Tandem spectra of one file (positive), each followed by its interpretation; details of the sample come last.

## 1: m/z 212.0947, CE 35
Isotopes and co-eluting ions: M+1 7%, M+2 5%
212.0951 (Intensität 100) precursor
90.0919 (Intensität 11) C4H12NO+
123.0113 (Intensität 7) C3H7O3S+ (loss of C4H11NO)
72.0815 (Intensität 4) C4H10N+
168.0690 (Intensität 4) C5H14NO3S+ (loss of C2H4O)
58.0659 (Intensität 1) C3H8N+
164.0385 (Intensität 1) C5H10NO3S+ (loss of C2H8O)
88.0761 (Intensität 1) C4H10NO+
Interpretation: Ion formula C7H18NO4S+; adduct and structure open. Class: Organic sulfonic acids and derivatives. Confidence 1.00. Retention time: 0.1 min.

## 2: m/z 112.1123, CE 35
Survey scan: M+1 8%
112.1124 (Intensität 100) precursor
95.0860 (Intensität 61) C7H11+ (loss of NH3)
67.0549 (Intensität 6) C5H7+ (loss of C2H7N)
Interpretation: Ion formula C7H14N+; adduct and structure open. Confidence 1.00. Retention time: 0.0 min.

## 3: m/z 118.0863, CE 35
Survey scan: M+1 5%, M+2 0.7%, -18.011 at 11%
118.0865 (Intensität 100) precursor
58.0659 (Intensität 6) C3H8N+ (loss of C2H4O2)
59.0738 (Intensität 5)
89.8754 (Intensität 1)
86.9492 (Intensität 1)
52.9424 (Intensität 1)
Interpretation: Ion formula C5H12NO2+; adduct and structure open. Class: Carboxylic acids and derivatives. Confidence 0.98. Retention time: 0.0 min.

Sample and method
Organism or sample type: Mus musculus
MS platform: Thermo Q Exactive Orbitrap
This injection: method: HILIC, polarity switching, 13C-glucose tracing; genotype: wild type; material: placenta; chromatography: HILIC; SeQuant ZIC-HILIC (150 x 2.1mm,5um)
Project: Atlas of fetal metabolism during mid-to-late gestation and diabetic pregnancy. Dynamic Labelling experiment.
